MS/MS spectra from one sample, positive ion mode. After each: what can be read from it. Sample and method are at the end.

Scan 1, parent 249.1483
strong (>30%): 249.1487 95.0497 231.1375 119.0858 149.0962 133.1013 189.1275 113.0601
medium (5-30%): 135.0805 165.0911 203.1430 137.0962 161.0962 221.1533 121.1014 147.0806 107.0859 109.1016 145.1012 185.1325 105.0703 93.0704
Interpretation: Composition C15H21O3+; not identified further. Confidence 1.00. It comes off at 5.8 min.
Peak formulas, by exact mass: 93.0704 C7H9+ loss of C8H12O3 | 95.0497 C6H7O+ loss of C9H14O2 | 105.0703 C8H9+ loss of C7H12O3 | 107.0859 C8H11+ loss of C7H10O3 | 109.1016 C8H13+ loss of C7H8O3 | 113.0601 C6H9O2+ loss of C9H12O | 119.0858 C9H11+ loss of C6H10O3 | 121.1014 C9H13+ loss of C6H8O3 | 133.1013 C10H13+ loss of C5H8O3 | 135.0805 C9H11O+ loss of C6H10O2 | 137.0962 C9H13O+ loss of C6H8O2 | 145.1012 C11H13+ loss of C4H8O3 | 147.0806 C10H11O+ loss of C5H10O2 | 149.0962 C10H13O+ loss of C5H8O2 | 161.0962 C11H13O+ loss of C4H8O2 | 165.0911 C10H13O2+ loss of C5H8O | 185.1325 C14H17+ loss of CH2O2 + H2O | 189.1275 C13H17O+ loss of C2H4O2 | 203.1430 C14H19O+ loss of CH2O2 | 221.1533 C14H21O2+ loss of CO | 231.1375 C15H19O2+ loss of H2O | 249.1487 precursor

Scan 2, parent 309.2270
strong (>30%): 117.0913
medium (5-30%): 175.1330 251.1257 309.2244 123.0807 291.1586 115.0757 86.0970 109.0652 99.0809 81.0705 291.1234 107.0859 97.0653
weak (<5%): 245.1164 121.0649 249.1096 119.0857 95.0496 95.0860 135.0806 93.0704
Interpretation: C15H33O6+; most likely C15H32O6 as [M+H]+. No structure assigned. Confidence 0.95. It comes off at 5.4 min.
Candidates for C15H32O6 [M+H]+, with the chance of each: OCCCOCCCOCCCOCCCOCCCO 0.09 | PPG (5), CC(O)COC(C)COC(C)COC(C)COC(C)CO 0.05 | none of these 0.86
Peak formulas, by exact mass: 81.0705 C6H9+ | 93.0704 C7H9+ | 95.0496 C6H7O+ | 95.0860 C7H11+ | 97.0653 C6H9O+ | 99.0809 C6H11O+ | 107.0859 C8H11+ | 109.0652 C7H9O+ | 115.0757 C6H11O2+ loss of C9H22O4 | 117.0913 C6H13O2+ loss of C9H20O4 | 119.0857 C9H11+ loss of C6H22O6 | 121.0649 C8H9O+ loss of C7H24O5 | 123.0807 C8H11O+ loss of C7H22O5 | 135.0806 C9H11O+ loss of C6H22O5 | 175.1330 C9H19O3+ loss of C6H14O3 | 309.2244 precursor

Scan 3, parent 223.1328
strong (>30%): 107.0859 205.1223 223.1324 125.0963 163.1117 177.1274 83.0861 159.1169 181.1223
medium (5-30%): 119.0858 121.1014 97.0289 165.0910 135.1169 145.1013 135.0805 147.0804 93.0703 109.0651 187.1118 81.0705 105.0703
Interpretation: Composition C13H19O3+; not identified further. Confidence 1.00. It comes off at 5.7 min.
Peak formulas, by exact mass: 81.0705 C6H9+ loss of C7H10O3 | 83.0861 C6H11+ loss of C7H8O3 | 93.0703 C7H9+ loss of C6H10O3 | 97.0289 C5H5O2+ loss of C8H14O | 105.0703 C8H9+ loss of C5H10O3 | 107.0859 C8H11+ loss of C5H8O3 | 109.0651 C7H9O+ loss of C6H10O2 | 119.0858 C9H11+ loss of C4H8O3 | 121.1014 C9H13+ loss of C4H6O3 | 125.0963 C8H13O+ loss of C5H6O2 | 135.0805 C9H11O+ loss of C4H8O2 | 135.1169 C10H15+ loss of C3H4O3 | 145.1013 C11H13+ loss of C2H6O3 | 147.0804 C10H11O+ loss of C3H8O2 | 159.1169 C12H15+ loss of CH2O2 + H2O | 163.1117 C11H15O+ loss of C2H4O2 | 165.0910 C10H13O2+ loss of C3H6O | 177.1274 C12H17O+ loss of CH2O2 | 181.1223 C11H17O2+ loss of C2H2O | 187.1118 C13H15O+ loss of 2 H2O | 205.1223 C13H17O2+ loss of H2O | 223.1324 precursor

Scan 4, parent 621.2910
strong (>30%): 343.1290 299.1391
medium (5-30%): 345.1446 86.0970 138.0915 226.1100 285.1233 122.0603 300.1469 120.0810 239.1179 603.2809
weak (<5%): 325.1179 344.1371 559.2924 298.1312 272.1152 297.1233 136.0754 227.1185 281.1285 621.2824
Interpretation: C33H41N4O8+; most likely C33H40N4O8 as [M+H]+. No structure assigned. Class: Tetrapyrroles and derivatives. Confidence 0.97. It comes off at 5.8 min.
Candidates for C33H40N4O8 [M+H]+, with the chance of each: C=CC1=C(C)C(=O)NC1(O)Cc1[nH]c(Cc2[nH]c3c(c2C)C(=O)CC3=C2NC(C(=O)O)C(C)C2CCC(=O)O)c(CC)c1CO 0.16 | C=CC1=C(C)C(=O)NC1(O)Cc1[nH]c(Cc2[nH]c3c(c2C)C(=O)CC3=C2NC(CC(=O)O)C(C)C2CC(=O)O)c(CC)c1CO 0.04 | none of these 0.80
Peak formulas, by exact mass: 86.0970 C5H12N+ | 120.0810 C8H10N+ | 122.0603 C7H8NO+ | 138.0915 C8H12NO+ | 239.1179 C15H15N2O+ | 285.1233 C16H17N2O3+ | 299.1391 C17H19N2O3+ | 325.1179 C18H17N2O4+ | 343.1290 C18H19N2O5+ | 345.1446 C18H21N2O5+ | 559.2924 C32H39N4O5+ loss of CH2O3 | 603.2809 C33H39N4O7+ loss of H2O

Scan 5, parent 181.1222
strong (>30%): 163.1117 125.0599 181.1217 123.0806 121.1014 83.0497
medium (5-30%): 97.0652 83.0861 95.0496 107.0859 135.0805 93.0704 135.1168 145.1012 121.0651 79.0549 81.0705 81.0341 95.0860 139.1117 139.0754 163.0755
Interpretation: Composition C11H17O2+; not identified further. Confidence 1.00. It comes off at 5.7 min.
Peak formulas, by exact mass: 79.0549 C6H7+ loss of C5H10O2 | 81.0341 C5H5O+ loss of C6H12O | 81.0705 C6H9+ loss of C5H8O2 | 83.0497 C5H7O+ loss of C6H10O | 83.0861 C6H11+ loss of C5H6O2 | 93.0704 C7H9+ loss of C4H8O2 | 95.0496 C6H7O+ loss of C5H10O | 95.0860 C7H11+ loss of C4H6O2 | 97.0652 C6H9O+ loss of C5H8O | 107.0859 C8H11+ loss of C3H6O2 | 121.0651 C8H9O+ loss of C3H8O | 121.1014 C9H13+ loss of C2H4O2 | 123.0806 C8H11O+ loss of C3H6O | 125.0599 C7H9O2+ loss of C4H8 | 135.0805 C9H11O+ loss of C2H6O | 135.1168 C10H15+ loss of CH2O2 | 139.0754 C8H11O2+ loss of C3H6 | 139.1117 C9H15O+ loss of C2H2O | 145.1012 C11H13+ loss of 2 H2O | 163.1117 C11H15O+ loss of H2O | 181.1217 precursor

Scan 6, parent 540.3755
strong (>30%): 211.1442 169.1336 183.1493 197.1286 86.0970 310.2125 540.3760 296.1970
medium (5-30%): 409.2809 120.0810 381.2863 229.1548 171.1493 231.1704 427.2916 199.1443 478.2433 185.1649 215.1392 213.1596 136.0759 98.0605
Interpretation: C27H50N5O6+; most likely C27H49N5O6 as [M+H]+. No structure assigned. Confidence 0.96. It comes off at 5.4 min.
Peak formulas, by exact mass: 86.0970 C5H12N+ | 98.0605 C5H8NO+ | 120.0810 C8H10N+ | 136.0759 C8H10NO+ | 169.1336 C9H17N2O+ | 171.1493 C9H19N2O+ | 183.1493 C10H19N2O+ | 185.1649 C10H21N2O+ | 197.1286 C10H17N2O2+ | 199.1443 C10H19N2O2+ | 211.1442 C11H19N2O2+ | 213.1596 C11H21N2O2+ | 215.1392 C10H19N2O3+ | 229.1548 C11H21N2O3+ | 231.1704 C11H23N2O3+ | 296.1970 C15H26N3O3+ | 310.2125 C16H28N3O3+ | 381.2863 C20H37N4O3+ loss of C7H13NO3 | 409.2809 C21H37N4O4+ loss of C6H13NO2 | 427.2916 C21H39N4O5+ loss of C6H11NO | 540.3760 precursor

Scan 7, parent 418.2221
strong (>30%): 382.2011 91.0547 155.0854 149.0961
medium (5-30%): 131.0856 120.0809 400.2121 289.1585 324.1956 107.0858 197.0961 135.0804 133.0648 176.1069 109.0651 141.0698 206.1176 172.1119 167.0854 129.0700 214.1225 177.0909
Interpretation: Composition C23H32NO6+; not identified further. Confidence 0.99. It comes off at 5.4 min.
Peak formulas, by exact mass: 91.0547 C7H7+ | 107.0858 C8H11+ | 109.0651 C7H9O+ | 120.0809 C8H10N+ | 129.0700 C10H9+ | 131.0856 C10H11+ | 133.0648 C9H9O+ | 135.0804 C9H11O+ | 141.0698 C11H9+ | 149.0961 C10H13O+ | 155.0854 C12H11+ | 167.0854 C13H11+ | 172.1119 C12H14N+ | 176.1069 C11H14NO+ | 177.0909 C11H13O2+ | 197.0961 C14H13O+ | 206.1176 C12H16NO2+ | 214.1225 C14H16NO+ | 289.1585 C21H21O+ loss of C2H11NO5 | 324.1956 C21H26NO2+ loss of C2H6O4 | 382.2011 C23H28NO4+ loss of 2 H2O | 400.2121 C23H30NO5+ loss of H2O

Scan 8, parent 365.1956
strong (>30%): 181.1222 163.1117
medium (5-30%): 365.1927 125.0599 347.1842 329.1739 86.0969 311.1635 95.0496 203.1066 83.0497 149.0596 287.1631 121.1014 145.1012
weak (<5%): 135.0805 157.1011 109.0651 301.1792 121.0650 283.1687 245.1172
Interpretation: Composition C20H29O6+; not identified further. Confidence 1.00. It comes off at 5.6 min.
Peak formulas, by exact mass: 83.0497 C5H7O+ | 95.0496 C6H7O+ | 109.0651 C7H9O+ | 121.0650 C8H9O+ | 121.1014 C9H13+ | 125.0599 C7H9O2+ | 135.0805 C9H11O+ | 145.1012 C11H13+ | 149.0596 C9H9O2+ | 157.1011 C12H13+ | 163.1117 C11H15O+ | 181.1222 C11H17O2+ loss of C9H12O4 | 203.1066 C13H15O2+ loss of C7H14O4 | 245.1172 C15H17O3+ loss of C5H12O3 | 283.1687 C19H23O2+ loss of CH6O4 | 311.1635 C20H23O3+ loss of 3 H2O | 365.1927 precursor

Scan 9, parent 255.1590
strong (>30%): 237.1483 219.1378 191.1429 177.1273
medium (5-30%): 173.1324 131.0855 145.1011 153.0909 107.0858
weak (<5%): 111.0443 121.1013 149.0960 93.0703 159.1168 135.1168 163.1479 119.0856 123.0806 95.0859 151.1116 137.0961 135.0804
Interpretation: C14H23O4+; most likely C14H22O4 as [M+H]+. No structure assigned. Confidence 0.96. It comes off at 5.8 min.
Peak formulas, by exact mass: 107.0858 C8H11+ loss of C6H12O4 | 111.0443 C6H7O2+ loss of C8H16O2 | 121.1013 C9H13+ loss of C5H10O4 | 131.0855 C10H11+ loss of C4H12O4 | 145.1011 C11H13+ loss of C3H10O4 | 149.0960 C10H13O+ loss of C4H10O3 | 153.0909 C9H13O2+ loss of C5H10O2 | 173.1324 C13H17+ loss of CH6O4 | 177.1273 C12H17O+ loss of C2H6O3 | 191.1429 C13H19O+ loss of CH2O2 + H2O | 219.1378 C14H19O2+ loss of 2 H2O | 237.1483 C14H21O3+ loss of H2O

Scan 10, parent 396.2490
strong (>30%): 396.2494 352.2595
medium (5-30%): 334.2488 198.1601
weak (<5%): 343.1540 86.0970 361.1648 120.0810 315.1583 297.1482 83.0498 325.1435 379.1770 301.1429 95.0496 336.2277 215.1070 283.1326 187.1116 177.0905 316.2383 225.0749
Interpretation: C20H34N3O5+; most likely C20H33N3O5 as [M+H]+. No structure assigned. Confidence 0.76. It comes off at 5.6 min.
Peak formulas, by exact mass: 83.0498 C5H7O+ | 86.0970 C5H12N+ | 120.0810 C8H10N+ | 198.1601 C10H20N3O+ loss of C10H14O4 | 334.2488 C19H32N3O2+ loss of CH2O3 | 352.2595 C19H34N3O3+ loss of CO2 | 396.2494 precursor

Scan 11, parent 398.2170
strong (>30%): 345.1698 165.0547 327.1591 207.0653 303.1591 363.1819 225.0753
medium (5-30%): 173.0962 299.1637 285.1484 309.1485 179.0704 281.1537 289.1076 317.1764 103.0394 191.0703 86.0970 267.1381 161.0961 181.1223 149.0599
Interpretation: C20H32NO7+; most likely C20H28O7 as [M+NH4]+. No structure assigned. Confidence 0.96. It comes off at 5.5 min.
Peak formulas, by exact mass: 103.0394 C4H7O3+ | 149.0599 C9H9O2+ | 161.0961 C11H13O+ | 165.0547 C9H9O3+ | 173.0962 C12H13O+ | 179.0704 C10H11O3+ | 181.1223 C11H17O2+ | 191.0703 C11H11O3+ | 207.0653 C11H11O4+ loss of C9H21NO3 | 225.0753 C11H13O5+ loss of C9H19NO2 | 267.1381 C18H19O2+ loss of C2H13NO5 | 281.1537 C19H21O2+ loss of CH11NO5 | 285.1484 C18H21O3+ loss of C2H11NO4 | 299.1637 C19H23O3+ loss of CH9NO4 | 303.1591 C18H23O4+ loss of C2H9NO3 | 309.1485 C20H21O3+ loss of H11NO4 | 327.1591 C20H23O4+ loss of H9NO3 | 345.1698 C20H25O5+ loss of 2 H2O + NH3 | 363.1819 C20H27O6+ loss of H2O + NH3

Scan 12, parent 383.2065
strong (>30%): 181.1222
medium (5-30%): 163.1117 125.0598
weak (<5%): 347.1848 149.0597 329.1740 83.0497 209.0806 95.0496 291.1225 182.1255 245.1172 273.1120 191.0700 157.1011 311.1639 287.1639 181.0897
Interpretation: C20H31O7+; most likely C20H30O7 as [M+H]+. No structure assigned. Confidence 0.71. It comes off at 5.5 min.
Peak formulas, by exact mass: 125.0598 C7H9O2+ | 149.0597 C9H9O2+ | 163.1117 C11H15O+ | 181.1222 C11H17O2+ | 347.1848 C20H27O5+ loss of 2 H2O

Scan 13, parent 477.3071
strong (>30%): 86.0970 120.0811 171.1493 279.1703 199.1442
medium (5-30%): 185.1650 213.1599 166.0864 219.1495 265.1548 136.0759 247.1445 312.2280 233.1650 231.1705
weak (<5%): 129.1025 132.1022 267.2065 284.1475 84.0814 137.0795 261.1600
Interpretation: C25H41N4O5+; most likely C25H40N4O5 as [M+H]+. No structure assigned. Class: Polypeptides. Confidence 0.99. It comes off at 5.5 min.
Peak formulas, by exact mass: 86.0970 C5H12N+ | 120.0811 C8H10N+ | 129.1025 C6H13N2O+ | 136.0759 C8H10NO+ | 166.0864 C9H12NO2+ | 171.1493 C9H19N2O+ | 185.1650 C10H21N2O+ | 199.1442 C10H19N2O2+ | 213.1599 C11H21N2O2+ | 219.1495 C13H19N2O+ | 231.1705 C11H23N2O3+ | 233.1650 C14H21N2O+ | 247.1445 C14H19N2O2+ | 265.1548 C14H21N2O3+ | 279.1703 C15H23N2O3+ loss of C10H18N2O2 | 312.2280 C16H30N3O3+ loss of C9H11NO2

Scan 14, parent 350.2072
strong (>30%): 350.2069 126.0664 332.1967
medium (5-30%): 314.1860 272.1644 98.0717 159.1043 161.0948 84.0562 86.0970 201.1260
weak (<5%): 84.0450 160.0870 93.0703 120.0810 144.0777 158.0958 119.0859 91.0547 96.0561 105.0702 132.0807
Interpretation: Ion formula probably C18H28N3O4+. Confidence 0.65. It comes off at 5.5 min.
Peak formulas, by exact mass: 84.0450 C4H6NO+ | 84.0562 C3H6N3+ | 86.0970 C5H12N+ | 93.0703 C7H9+ | 98.0717 C4H8N3+ | 120.0810 C8H10N+ | 126.0664 C5H8N3O+ | 160.0870 C9H10N3+ loss of C9H18O4 | 272.1644 C17H22NO2+ loss of CH6N2O2 | 314.1860 C18H24N3O2+ loss of 2 H2O | 332.1967 C18H26N3O3+ loss of H2O | 350.2069 precursor

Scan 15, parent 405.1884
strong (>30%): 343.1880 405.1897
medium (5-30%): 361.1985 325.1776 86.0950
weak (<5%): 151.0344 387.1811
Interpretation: C20H30NaO7+; most likely C20H30O7 as [M+Na]+. No structure assigned. Confidence 0.95. It comes off at 5.4 min.
Peak formulas, by exact mass: 325.1776 C19H26NaO3+ loss of CH4O4 | 343.1880 C19H28NaO4+ loss of CH2O3 | 361.1985 C19H30NaO5+ loss of CO2 | 405.1897 precursor

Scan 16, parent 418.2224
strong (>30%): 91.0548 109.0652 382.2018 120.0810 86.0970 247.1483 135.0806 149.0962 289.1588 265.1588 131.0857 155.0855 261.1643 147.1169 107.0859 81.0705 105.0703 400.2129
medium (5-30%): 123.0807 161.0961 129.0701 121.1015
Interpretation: Composition C23H32NO6+; not identified further. Confidence 0.98. It comes off at 5.8 min.
Peak formulas, by exact mass: 81.0705 C6H9+ | 86.0970 C5H12N+ | 91.0548 C7H7+ | 105.0703 C8H9+ | 107.0859 C8H11+ | 109.0652 C7H9O+ | 120.0810 C8H10N+ | 121.1015 C9H13+ | 123.0807 C8H11O+ | 129.0701 C10H9+ | 131.0857 C10H11+ | 135.0806 C9H11O+ | 147.1169 C11H15+ | 149.0962 C10H13O+ | 155.0855 C12H11+ | 161.0961 C11H13O+ | 261.1643 C20H21+ loss of C3H11NO6 | 265.1588 C19H21O+ loss of C4H11NO5 | 289.1588 C21H21O+ loss of C2H11NO5 | 382.2018 C23H28NO4+ loss of 2 H2O | 400.2129 C23H30NO5+ loss of H2O

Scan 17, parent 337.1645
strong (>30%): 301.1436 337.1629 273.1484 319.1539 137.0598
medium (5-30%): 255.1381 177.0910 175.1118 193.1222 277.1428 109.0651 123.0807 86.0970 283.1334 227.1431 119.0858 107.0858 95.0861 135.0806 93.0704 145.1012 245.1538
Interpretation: No annotation. It comes off at 5.9 min.

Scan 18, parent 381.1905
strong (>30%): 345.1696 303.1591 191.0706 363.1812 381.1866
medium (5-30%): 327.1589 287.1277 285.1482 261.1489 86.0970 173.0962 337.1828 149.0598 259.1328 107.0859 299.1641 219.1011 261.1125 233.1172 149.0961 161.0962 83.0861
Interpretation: Formula only (level 4): C20H28O7, [M+H]+. It comes off at 5.7 min.
Peak formulas, by exact mass: 83.0861 C6H11+ | 107.0859 C8H11+ | 149.0598 C9H9O2+ | 149.0961 C10H13O+ | 161.0962 C11H13O+ | 173.0962 C12H13O+ | 191.0706 C11H11O3+ loss of C9H18O4 | 219.1011 C13H15O3+ loss of C7H14O4 | 233.1172 C14H17O3+ loss of C6H12O4 | 259.1328 C16H19O3+ loss of C4H10O4 | 261.1125 C15H17O4+ loss of C5H12O3 | 261.1489 C16H21O3+ loss of C4H8O4 | 285.1482 C18H21O3+ loss of C2H8O4 | 287.1277 C17H19O4+ loss of C3H10O3 | 299.1641 C19H23O3+ loss of CH6O4 | 303.1591 C18H23O4+ loss of C2H6O3 | 327.1589 C20H23O4+ loss of 3 H2O | 345.1696 C20H25O5+ loss of 2 H2O | 363.1812 C20H27O6+ loss of H2O

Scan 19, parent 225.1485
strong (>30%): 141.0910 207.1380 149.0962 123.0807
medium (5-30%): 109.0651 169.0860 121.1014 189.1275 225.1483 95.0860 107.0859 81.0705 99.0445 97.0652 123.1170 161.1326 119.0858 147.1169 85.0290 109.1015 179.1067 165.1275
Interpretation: C13H21O3+; most likely C13H20O3 as [M+H]+. No structure assigned. Confidence 0.87. It comes off at 5.8 min.
Peak formulas, by exact mass: 81.0705 C6H9+ loss of C7H12O3 | 85.0290 C4H5O2+ loss of C9H16O | 95.0860 C7H11+ loss of C6H10O3 | 97.0652 C6H9O+ loss of C7H12O2 | 99.0445 C5H7O2+ loss of C8H14O | 107.0859 C8H11+ loss of C5H10O3 | 109.0651 C7H9O+ loss of C6H12O2 | 109.1015 C8H13+ loss of C5H8O3 | 119.0858 C9H11+ loss of C4H10O3 | 121.1014 C9H13+ loss of C4H8O3 | 123.0807 C8H11O+ loss of C5H10O2 | 123.1170 C9H15+ loss of C4H6O3 | 141.0910 C8H13O2+ loss of C5H8O | 147.1169 C11H15+ loss of C2H6O3 | 149.0962 C10H13O+ loss of C3H8O2 | 161.1326 C12H17+ loss of CH2O2 + H2O | 165.1275 C11H17O+ loss of C2H4O2 | 169.0860 C9H13O3+ loss of C4H8 | 179.1067 C11H15O2+ loss of C2H6O | 189.1275 C13H17O+ loss of 2 H2O | 207.1380 C13H19O2+ loss of H2O | 225.1483 precursor

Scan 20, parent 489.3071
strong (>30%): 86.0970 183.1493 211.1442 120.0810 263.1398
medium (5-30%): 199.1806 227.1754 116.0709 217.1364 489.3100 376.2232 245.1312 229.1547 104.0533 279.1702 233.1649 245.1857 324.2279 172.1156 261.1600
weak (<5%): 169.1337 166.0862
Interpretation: C26H41N4O5+; most likely C26H40N4O5 as [M+H]+. No structure assigned. Class: Polypeptides. Confidence 0.95. It comes off at 5.8 min.
Peak formulas, by exact mass: 86.0970 C5H12N+ | 116.0709 C5H10NO2+ | 120.0810 C8H10N+ | 169.1337 C9H17N2O+ | 183.1493 C10H19N2O+ | 199.1806 C11H23N2O+ | 211.1442 C11H19N2O2+ | 227.1754 C12H23N2O2+ | 229.1547 C11H21N2O3+ | 233.1649 C14H21N2O+ | 245.1857 C12H25N2O3+ | 261.1600 C15H21N2O2+ | 263.1398 C14H19N2O3+ | 279.1702 C15H23N2O3+ | 324.2279 C17H30N3O3+ loss of C9H11NO2 | 376.2232 C20H30N3O4+ loss of C6H11NO | 489.3100 precursor

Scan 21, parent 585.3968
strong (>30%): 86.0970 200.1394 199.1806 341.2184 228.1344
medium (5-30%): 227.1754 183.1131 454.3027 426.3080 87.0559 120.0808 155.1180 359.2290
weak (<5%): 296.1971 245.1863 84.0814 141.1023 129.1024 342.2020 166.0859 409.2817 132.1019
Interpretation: C28H53N6O7+; most likely C28H52N6O7 as [M+H]+. No structure assigned. Confidence 0.99. It comes off at 5.8 min.
Peak formulas, by exact mass: 86.0970 C5H12N+ | 87.0559 C3H7N2O+ | 120.0808 C8H10N+ | 155.1180 C8H15N2O+ | 183.1131 C9H15N2O2+ | 199.1806 C11H23N2O+ | 200.1394 C9H18N3O2+ | 227.1754 C12H23N2O2+ | 228.1344 C10H18N3O3+ | 341.2184 C16H29N4O4+ | 359.2290 C16H31N4O5+ | 426.3080 C21H40N5O4+ loss of C7H13NO3 | 454.3027 C22H40N5O5+ loss of C6H13NO2

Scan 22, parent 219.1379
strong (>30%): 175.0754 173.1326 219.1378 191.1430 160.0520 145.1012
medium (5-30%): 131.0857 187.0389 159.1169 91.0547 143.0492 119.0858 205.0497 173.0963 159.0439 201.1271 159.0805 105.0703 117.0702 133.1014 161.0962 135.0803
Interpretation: Composition C14H19O2+; not identified further. Confidence 1.00. It comes off at 5.8 min.
Peak formulas, by exact mass: 91.0547 C7H7+ loss of C7H12O2 | 105.0703 C8H9+ loss of C6H10O2 | 117.0702 C9H9+ loss of C5H10O2 | 119.0858 C9H11+ loss of C5H8O2 | 131.0857 C10H11+ loss of C4H8O2 | 133.1014 C10H13+ loss of C4H6O2 | 135.0803 C9H11O+ loss of C5H8O | 145.1012 C11H13+ loss of C3H6O2 | 159.0805 C11H11O+ loss of C3H8O | 159.1169 C12H15+ loss of C2H4O2 | 161.0962 C11H13O+ loss of C3H6O | 173.0963 C12H13O+ loss of C2H6O | 173.1326 C13H17+ loss of CH2O2 | 175.0754 C11H11O2+ loss of C3H8 | 191.1430 C13H19O+ loss of CO | 201.1271 C14H17O+ loss of H2O | 219.1378 precursor

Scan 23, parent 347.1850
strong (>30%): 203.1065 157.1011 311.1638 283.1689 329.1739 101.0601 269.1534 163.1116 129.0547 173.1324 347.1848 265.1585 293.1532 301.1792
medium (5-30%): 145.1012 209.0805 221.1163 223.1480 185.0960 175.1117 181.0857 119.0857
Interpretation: Composition C20H27O5+; not identified further. Confidence 1.00. It comes off at 5.4 min.
Peak formulas, by exact mass: 101.0601 C5H9O2+ | 119.0857 C9H11+ | 129.0547 C6H9O3+ | 145.1012 C11H13+ | 157.1011 C12H13+ loss of C8H14O5 | 163.1116 C11H15O+ loss of C9H12O4 | 173.1324 C13H17+ loss of C7H10O5 | 175.1117 C12H15O+ loss of C8H12O4 | 181.0857 C10H13O3+ loss of C10H14O2 | 185.0960 C13H13O+ loss of C7H14O4 | 203.1065 C13H15O2+ loss of C7H12O3 | 209.0805 C11H13O4+ loss of C9H14O | 223.1480 C17H19+ loss of C3H8O5 | 265.1585 C19H21O+ loss of CH6O4 | 269.1534 C18H21O2+ loss of C2H6O3 | 283.1689 C19H23O2+ loss of CH2O2 + H2O | 293.1532 C20H21O2+ loss of 3 H2O | 311.1638 C20H23O3+ loss of 2 H2O | 347.1848 precursor

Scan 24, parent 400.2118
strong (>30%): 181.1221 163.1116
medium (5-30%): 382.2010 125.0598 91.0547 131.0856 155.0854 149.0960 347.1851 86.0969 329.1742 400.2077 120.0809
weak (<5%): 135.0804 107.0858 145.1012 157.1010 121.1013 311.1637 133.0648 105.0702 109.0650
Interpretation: Composition C23H30NO5+; not identified further. Confidence 0.94. It comes off at 5.4 min.
Peak formulas, by exact mass: 86.0969 C5H12N+ | 91.0547 C7H7+ | 107.0858 C8H11+ | 120.0809 C8H10N+ | 121.1013 C9H13+ | 125.0598 C7H9O2+ | 131.0856 C10H11+ | 135.0804 C9H11O+ | 145.1012 C11H13+ | 149.0960 C10H13O+ | 155.0854 C12H11+ | 157.1010 C12H13+ | 163.1116 C11H15O+ | 181.1221 C11H17O2+ | 329.1742 C20H25O4+ loss of C3H5NO | 347.1851 C20H27O5+ loss of C3H3N | 382.2010 C23H28NO4+ loss of H2O | 400.2077 precursor

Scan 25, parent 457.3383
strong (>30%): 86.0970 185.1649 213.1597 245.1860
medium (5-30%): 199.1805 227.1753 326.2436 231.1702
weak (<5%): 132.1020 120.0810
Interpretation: C23H45N4O5+; most likely C23H44N4O5 as [M+H]+. No structure assigned. Confidence 0.98. It comes off at 5.7 min.
Peak formulas, by exact mass: 86.0970 C5H12N+ | 185.1649 C10H21N2O+ | 199.1805 C11H23N2O+ | 213.1597 C11H21N2O2+ | 227.1753 C12H23N2O2+ | 231.1702 C11H23N2O3+ | 245.1860 C12H25N2O3+ | 326.2436 C17H32N3O3+ loss of C6H13NO2

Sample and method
Organism listed for the study: Lingulodinium
MS platform: Q Exactive
Material: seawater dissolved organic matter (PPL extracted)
Setting: coastal pier, red tide bloom
Method: positive mode
Study: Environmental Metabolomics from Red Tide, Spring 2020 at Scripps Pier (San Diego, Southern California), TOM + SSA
